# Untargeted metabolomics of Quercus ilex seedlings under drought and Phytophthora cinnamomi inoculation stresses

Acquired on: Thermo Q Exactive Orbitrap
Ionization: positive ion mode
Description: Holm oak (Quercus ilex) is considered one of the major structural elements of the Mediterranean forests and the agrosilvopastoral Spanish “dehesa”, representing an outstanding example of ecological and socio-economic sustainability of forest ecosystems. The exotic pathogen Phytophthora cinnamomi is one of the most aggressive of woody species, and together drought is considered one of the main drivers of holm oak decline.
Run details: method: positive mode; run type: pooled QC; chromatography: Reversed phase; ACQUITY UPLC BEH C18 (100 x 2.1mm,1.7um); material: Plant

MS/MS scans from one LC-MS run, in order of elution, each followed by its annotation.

dict(spectrum_id=1, precursor=183.1013, retention_time_s=279, precursor_charge="1+", collision_energy=60, peaks={65.0386: (17, "C5H5+ (loss of C5H10O3)"), 67.0542: (17, "C5H7+ (loss of C5H8O3)"), 77.0384: (16, "C6H5+ (loss of C4H10O3)"), 79.0541: (25, "C6H7+ (loss of C4H8O3)"), 94.0412: (28, "C6H6O+•"), 95.0490: (79, "C6H7O+ (loss of C4H8O2)"), 103.0540: (15, "C8H7+ (loss of C2H8O3)"), 105.0446: 35, 105.0698: (37, "C8H9+ (loss of C2H6O3)"), 122.0361: (25, "C7H6O2+•"), 123.0440: (36, "C7H7O2+ (loss of C3H8O)"), 133.0648: (20, "C9H9O+ (loss of CH6O2)"), 137.0596: (100, "C8H9O2+ (loss of C2H6O)"), 140.0467: (17, "C7H8O3+•")})
Assignment: Ion C10H15O3+, likely [M+H]+ of C10H14O3; structure open.
Possible structures for C10H14O3 [M+H]+ (probability): Dihydroconiferyl alcohol, COc1cc(CCCO)ccc1O 27%; something else 73%

dict(spectrum_id=2, precursor=123.1166, retention_time_s=279, precursor_charge="1+", collision_energy=60, peaks={51.0231: (6, "C4H3+ (loss of C5H12)"), 55.0543: (4, "C4H7+ (loss of C5H8)"), 67.0542: (30, "C5H7+ (loss of C4H8)"), 72.9370: 9, 77.0385: 22, 79.0541: (23, "C6H7+ (loss of C3H8)"), 80.0494: 6, 81.0698: (100, "C6H9+ (loss of C3H6)"), 90.9476: 6, 95.0491: 23, 95.0854: (14, "C7H11+ (loss of C2H4)"), 105.0336: 12, 105.0446: 19, 123.1166: (24, "C9H15+ precursor")})
Assignment: Composition C9H15+; not identified further.

dict(spectrum_id=3, precursor=183.0649, retention_time_s=280, precursor_charge="1+", collision_energy=60, peaks={65.0385: (17, "C5H5+ (loss of C4H6O4)"), 67.0541: (12, "C5H7+ (loss of C4H4O4)"), 77.0384: (12, "C6H5+ phenyl"), 95.0490: (100, "C6H7O+ (loss of C3H4O3)"), 97.0283: 7, 105.0446: 40, 121.0394: 3, 123.0439: (53, "C7H7O2+ (loss of C2H4O2)"), 125.0232: (14, "C6H5O3+ (loss of C3H6O)"), 140.0466: (26, "C7H8O3+•"), 155.0700: (18, "C8H11O3+ (loss of CO)"), 183.0650: (5, "C9H11O4+ precursor")})
Assignment: Syringaldehyde, C9H10O4, [M+H]+, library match (level 2). SMILES c1c(C=O)cc(OC)c(O)c1OC Isomers are not excluded.

dict(spectrum_id=4, precursor=225.1093, retention_time_s=281, precursor_charge="1+", collision_energy=60, peaks={67.0541: (49, "C5H7+ (loss of C5H11NaO4)"), 79.0541: (8, "C6H7+ (loss of C4H11NaO4)"), 81.0698: (8, "C6H9+ (loss of C4H9NaO4)"), 85.0646: (7, "C5H9O+ (loss of C5H9NaO3)"), 91.0541: (14, "C7H7+ (loss of C3H11NaO4)"), 93.0698: (13, "C7H9+ (loss of C3H9NaO4)"), 95.0490: (8, "C6H7O+ (loss of C4H11NaO3)"), 95.0854: (100, "C7H11+ (loss of C3H7NaO4)"), 105.0698: (9, "C8H9+ (loss of C2H9NaO4)"), 107.0854: (8, "C8H11+ (loss of C2H7NaO4)"), 119.0854: (13, "C9H11+ (loss of CH7NaO4)"), 123.0803: (21, "C8H11O+ (loss of C2H7NaO3)"), 149.0960: (12, "C10H13O+ (loss of H5NaO3)"), 225.1096: (13, "C10H18NaO4+ precursor")})
Assignment: Ion C10H18NaO4+, likely [M+Na]+ of C10H18O4; structure open.

dict(spectrum_id=5, precursor=363.1433, retention_time_s=281, precursor_charge="1+", collision_energy=60, peaks={91.0541: (82, "C7H7+"), 102.0463: (49, "C8H6+•"), 103.0541: (49, "C8H7+"), 119.0490: (46, "C8H7O+"), 130.0413: (39, "C9H6O+•"), 131.0491: (46, "C9H7O+"), 137.0596: (33, "C8H9O2+"), 147.0439: (98, "C9H7O2+"), 149.0598: (13, "C9H9O2+"), 161.0596: (16, "C10H9O2+"), 162.0674: (100, "C10H10O2+•"), 163.0750: (16, "C10H11O2+"), 165.0549: (34, "C9H9O3+ (loss of C10H14O4)"), 313.1072: (35, "C18H17O5+ (loss of CH6O2)")})
Assignment: Ion C19H23O7+, likely [M+H]+ of C19H22O7; structure open.

dict(spectrum_id=6, precursor=432.2585, retention_time_s=281, precursor_charge="1+", collision_energy=60, peaks={67.0541: (33, "C5H7+"), 91.0543: (11, "C7H7+"), 95.0492: (9, "C6H7O+"), 95.0854: (100, "C7H11+"), 113.0594: (15, "C6H9O2+"), 119.0854: (14, "C9H11+"), 123.0803: (28, "C8H11O+"), 124.0390: 15, 135.1168: (15, "C10H15+"), 149.0962: (28, "C10H13O+"), 153.0182: (35, "C7H5O4+"), 161.1328: (12, "C12H17+"), 189.1274: (18, "C13H17O+"), 207.1379: (59, "C13H19O2+")})
Assignment: Ion C21H38NO8+, likely [M+NH4]+ of C21H34O8; structure open.

dict(spectrum_id=7, precursor=163.1114, retention_time_s=282, precursor_charge="1+", collision_energy=60, peaks={55.9345: 5, 56.9649: 5, 77.0384: (6, "C6H5+ (loss of C5H10O)"), 79.0541: (5, "C6H7+ (loss of C5H8O)"), 84.9596: 20, 91.0541: (13, "C7H7+ (loss of C4H8O)"), 93.0698: (6, "C7H9+ (loss of C4H6O)"), 95.0491: (12, "C6H7O+ (loss of C5H8)"), 103.0541: (100, "C8H7+ (loss of C3H8O)"), 105.0446: 11, 105.0698: (7, "C8H9+ (loss of C3H6O)"), 107.0854: (12, "C8H11+ (loss of C3H4O)"), 131.0491: 52, 135.1167: (11, "C10H15+ (loss of CO)")})
Assignment: Composition C11H15O+; not identified further.

dict(spectrum_id=8, precursor=471.1830, retention_time_s=282, precursor_charge="1+", collision_energy=60, peaks={56.9649: 2, 95.0102: (2, "C3H4NaO2+"), 98.9752: 5, 113.0206: (2, "C3H6NaO3+"), 185.0419: (4, "C6H10NaO5+"), 203.0524: (2, "C6H12NaO6+"), 219.0623: (2, "C10H12NaO4+"), 234.0861: (15, "C11H15NaO4+•"), 235.0935: (3, "C11H16NaO4+"), 259.0785: (8, "C9H16NaO7+"), 277.1043: (2, "C13H18NaO5+ (loss of C7H14O6)"), 440.1653: (3, "C19H29NaO10+•"), 441.1725: (8, "C19H30NaO10+ (loss of CH2O)"), 471.1833: (100, "C20H32NaO11+ precursor")})
Assignment: Ion C20H32NaO11+, likely [M+Na]+ of C20H32O11; structure open. Likely class: Benzene and substituted derivatives.
Possible structures for C20H32O11 [M+Na]+ (probability): COc1cc(CCCO)cc(OC)c1OC(CO)COC1OC(CO)C(O)C(O)C1O (in silico) 19%; COc1cc(OC(CO)COC2OC(CO)C(O)C(O)C2O)c(OC)cc1CCCO 13%; something else 68%

dict(spectrum_id=9, precursor=225.1483, retention_time_s=284, precursor_charge="1+", collision_energy=60, peaks={67.0541: (7, "C5H7+ (loss of C8H14O3)"), 79.0541: (9, "C6H7+ (loss of C7H14O3)"), 81.0698: (28, "C6H9+ (loss of C7H12O3)"), 85.0283: (100, "C4H5O2+ (loss of C9H16O)"), 91.0541: (6, "C7H7+ (loss of C6H14O3)"), 93.0697: (5, "C7H9+ (loss of C6H12O3)"), 95.0854: (8, "C7H11+ (loss of C6H10O3)"), 105.0698: (6, "C8H9+ (loss of C5H12O3)"), 109.1011: (10, "C8H13+ (loss of C5H8O3)"), 121.1010: (6, "C9H13+ (loss of C4H8O3)"), 123.1167: (52, "C9H15+ (loss of C4H6O3)"), 125.0597: (5, "C7H9O2+ (loss of C6H12O)"), 149.0958: (6, "C10H13O+ (loss of C3H8O2)"), 207.1379: (9, "C13H19O2+ (loss of H2O)")})
Assignment: Composition C13H21O3+; not identified further.

dict(spectrum_id=10, precursor=404.2273, retention_time_s=284, precursor_charge="1+", collision_energy=60, peaks={79.0542: (31, "C6H7+"), 81.0699: (40, "C6H9+"), 85.0284: (80, "C4H5O2+"), 91.0541: (53, "C7H7+"), 105.0698: (86, "C8H9+"), 107.0853: (20, "C8H11+"), 109.0647: (28, "C7H9O+"), 117.0698: (23, "C9H9+"), 119.0855: (67, "C9H11+"), 121.1011: (19, "C9H13+"), 123.1166: (65, "C9H15+"), 147.1168: (100, "C11H15+"), 189.1275: (46, "C13H17O+"), 207.1376: (88, "C13H19O2+ (loss of C6H15NO6)")})
Assignment: Ion C19H34NO8+, likely [M+NH4]+ of C19H30O8; structure open.

dict(spectrum_id=11, precursor=390.1153, retention_time_s=285, precursor_charge="1+", collision_energy=60, peaks={69.0334: 2, 173.0421: 3, 182.0579: (6, "C10H9NNaO+"), 185.0420: (8, "C6H10NaO5+"), 203.0528: 3, 210.0529: (5, "C11H9NNaO2+ (loss of C6H12O6)"), 228.0630: (100, "C11H11NNaO3+ (loss of C6H10O5)"), 228.0862: 2, 390.1159: (64, "C17H21NNaO8+ precursor")})
Assignment: Ion C17H21NNaO8+, likely [M+Na]+ of C17H21NO8; structure open.
Possible structures for C17H21NO8 [M+Na]+ (probability): O=C(O)C(Cc1c[nH]c2ccccc12)OC1OC(CO)C(O)C(O)C1O (in silico) 17%; something else 83%

dict(spectrum_id=12, precursor=206.0809, retention_time_s=285, precursor_charge="1+", collision_energy=60, peaks={91.0541: (17, "C7H7+ (loss of C4H5NO3)"), 115.0542: (25, "C9H7+ (loss of C2H5NO3)"), 117.0572: (19, "C8H7N+•"), 118.0650: (90, "C8H8N+ (loss of C3H4O3)"), 130.0651: (100, "C9H8N+ indolylmethyl (quinolinium)"), 132.0807: (18, "C9H10N+ (loss of C2H2O3)"), 142.0650: (12, "C10H8N+ (loss of CH2O2 + H2O)"), 143.0729: (11, "C10H9N+•"), 144.0807: (11, "C10H10N+ (loss of CH2O3)"), 146.0598: (25, "C9H8NO+ (loss of C2H4O2)"), 160.0756: (27, "C10H10NO+ (loss of CH2O2)"), 170.0599: (24, "C11H8NO+ (loss of 2 H2O)"), 188.0705: (29, "C11H10NO2+ (loss of H2O)"), 206.0812: (13, "C11H12NO3+ precursor")})
Assignment: C11H11NO3, seen as [M+H]+. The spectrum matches Indolelactic acid, O=C(O)C(O)Cc1c[nH]c2ccccc12 (MSI level 2). No standard was run, so an isomer is possible.

dict(spectrum_id=13, precursor=189.1271, retention_time_s=285, precursor_charge="1+", collision_energy=60, peaks={91.0541: (11, "C7H7+ (loss of C6H10O)"), 105.0697: (15, "C8H9+ (loss of C5H8O)"), 115.0542: (9, "C9H7+ (loss of C4H10O)"), 119.0855: (10, "C9H11+ (loss of C4H6O)"), 128.0620: (8, "C10H8+•"), 129.0695: (9, "C10H9+ (loss of C3H8O)"), 141.0697: (51, "C11H9+ (loss of C2H8O)"), 145.1010: (14, "C11H13+ (loss of C2H4O)"), 155.0855: (9, "C12H11+ (loss of CH6O)"), 156.0932: (71, "C12H12+•"), 159.0806: (9, "C11H11O+ (loss of C2H6)"), 159.1166: (13, "C12H15+ (loss of CH2O)"), 171.1167: (67, "C13H15+ (loss of H2O)"), 189.1273: (100, "C13H17O+ precursor")})
Assignment: Composition C13H17O+; not identified further.

dict(spectrum_id=14, precursor=395.0943, retention_time_s=286, precursor_charge="1+", collision_energy=60, peaks={71.0490: (2, "C4H7O+"), 85.0281: (2, "C4H5O2+"), 105.0334: 1, 157.0108: (2, "C4H6NaO5+"), 163.0000: (3, "C6H4NaO4+"), 199.0213: (4, "C6H8NaO6+ (loss of C10H12O4)"), 219.0410: 2, 219.0627: (36, "C10H12NaO4+ (loss of C6H8O6)"), 261.0731: (5, "C12H14NaO5+ (loss of C4H6O5)"), 291.0848: 1, 319.0766: 1, 349.0901: 1, 377.0827: 2, 395.0945: (100, "C16H20NaO10+ precursor")})
Assignment: Ion C16H20NaO10+, likely [M+Na]+ of C16H20O10; structure open.
Possible structures for C16H20O10 [M+Na]+ (probability): O=C(OCC(O)COC1OC(C(=O)O)C(O)C(O)C1O)c1ccccc1 33%; something else 67%

dict(spectrum_id=15, precursor=179.0699, retention_time_s=287, precursor_charge="1+", collision_energy=60, peaks={57.0336: (17, "C3H5O+ (loss of C7H6O2)"), 77.0385: (11, "C6H5+ (loss of C4H6O3)"), 79.0541: (26, "C6H7+ (loss of C4H4O3)"), 91.0541: (7, "C7H7+ (loss of C3H4O3)"), 95.0490: (28, "C6H7O+ (loss of C4H4O2)"), 105.0335: (100, "C7H5O+ (loss of C3H6O2)"), 105.0443: 31, 119.0491: 4, 123.0439: (15, "C7H7O2+ (loss of C3H4O)"), 147.0439: (6, "C9H7O2+ (loss of CH4O)"), 179.0702: (21, "C10H11O3+ precursor")})
Assignment: Composition C10H11O3+; not identified further.
Possible structures (probability): oxiran-2-ylmethyl benzoate, O=C(OCC1CO1)c1ccccc1 as [M+H]+ 8%; 2,3-dihydroxypropyl benzoate, O=C(OCC(O)CO)c1ccccc1 as [M+H-H2O]+ 5%; O=C(OCC=CO)c1ccccc1 as [M+H]+ (in silico) 3%; something else 84%

dict(spectrum_id=16, precursor=390.1388, retention_time_s=287, precursor_charge="1+", collision_energy=60, peaks={77.0384: (5, "C6H5+"), 79.0541: 4, 85.0283: (5, "C4H5O2+"), 95.0126: (5, "C5H3O2+"), 95.0490: (16, "C6H7O+"), 105.0335: (100, "C7H5O+"), 105.0440: 16, 123.0439: 3, 141.0182: (5, "C6H5O4+"), 179.0701: (19, "C10H11O3+"), 197.0807: (6, "C10H13O4+ (loss of C6H11NO6)")})
Assignment: Ion C16H24NO10+, likely [M+NH4]+ of C16H20O10; structure open. Likely class: Organooxygen compounds.
Possible structures for C16H20O10 [M+NH4]+ (probability): O=C(OCC(O)COC1OC(C(=O)O)C(O)C(O)C1O)c1ccccc1 30%; O=C(OCC(CO)OC1OC(C(=O)O)C(O)C(O)C1O)c1ccccc1 (in silico) 9%; something else 61%

dict(spectrum_id=17, precursor=471.2064, retention_time_s=288, precursor_charge="1+", collision_energy=60, peaks={67.0541: 4, 69.0334: (5, "C4H5O+"), 71.0491: (53, "C4H7O+"), 81.0334: (5, "C5H5O+"), 83.0490: (5, "C5H7O+"), 85.0283: (5, "C4H5O2+"), 85.0647: (11, "C5H9O+"), 97.0284: (5, "C5H5O2+"), 101.0596: (8, "C5H9O2+"), 105.0334: (5, "C7H5O+"), 113.0595: (7, "C6H9O2+"), 127.0753: (18, "C7H11O2+"), 131.0701: (11, "C6H11O3+"), 145.0858: (100, "C7H13O3+")})
Assignment: Ion C19H35O13+, likely [M+H]+ of C19H34O13; structure open.

dict(spectrum_id=18, precursor=488.2331, retention_time_s=288, precursor_charge="1+", collision_energy=60, peaks={69.0334: 4, 71.0490: (36, "C4H7O+"), 81.0334: (5, "C5H5O+"), 83.0490: 3, 85.0283: 3, 85.0646: (7, "C5H9O+"), 97.0284: (4, "C5H5O2+"), 101.0596: (5, "C5H9O2+"), 113.0595: (5, "C6H9O2+"), 127.0388: 3, 127.0753: (13, "C7H11O2+"), 131.0702: (9, "C6H11O3+"), 145.0859: (100, "C7H13O3+"), 191.0910: 3})
Assignment: Ion C19H38NO13+, likely [M+NH4]+ of C19H34O13; structure open.

dict(spectrum_id=19, precursor=412.2171, retention_time_s=289, precursor_charge="1+", collision_energy=60, peaks={57.0336: (13, "C3H5O+"), 69.0334: (5, "C4H5O+"), 69.0697: (6, "C5H9+"), 71.0491: (85, "C4H7O+"), 73.0284: (4, "C3H5O2+"), 75.0441: (6, "C3H7O2+"), 83.0491: (9, "C5H7O+"), 85.0283: (100, "C4H5O2+"), 97.0284: 4, 111.0441: 4, 127.0393: 4, 129.0545: (29, "C6H9O3+"), 145.0497: (5, "C6H9O4+"), 147.0651: (9, "C6H11O4+")})
Assignment: Ion C17H34NO10+, likely [M+NH4]+ of C17H30O10; structure open.
Possible structures for C17H30O10 [M+NH4]+ (probability): C=C(C)CCOC1OC(COC2OC(C)C(O)C(O)C2O)C(O)C(O)C1O (in silico) 11%; C=CC(C)(C)OC1OC(COC2OC(C)C(O)C(O)C2O)C(O)C(O)C1O 6%; C=C(C)CCOC1OC(CO)C(O)C(O)C1OC1OC(C)C(O)C(O)C1O (in silico) 4%; something else 79%

dict(spectrum_id=20, precursor=137.0959, retention_time_s=290, precursor_charge="1+", collision_energy=60, peaks={67.0541: (56, "C5H7+ (loss of C4H6O)"), 72.9371: 17, 79.0541: (27, "C6H7+ (loss of C3H6O)"), 81.0698: (33, "C6H9+ (loss of C3H4O)"), 90.9476: 15, 91.0541: (47, "C7H7+ (loss of C2H6O)"), 94.0412: (14, "C6H6O+•"), 95.0490: (21, "C6H7O+ (loss of C3H6)"), 104.9632: 15, 107.0490: (48, "C7H7O+ (loss of C2H6)"), 109.0647: (55, "C7H9O+ (loss of C2H4)"), 109.1011: (41, "C8H13+ (loss of CO)"), 122.0725: (61, "C8H10O+•"), 137.0960: (100, "C9H13O+ precursor")})
Assignment: Composition C9H13O+; not identified further.
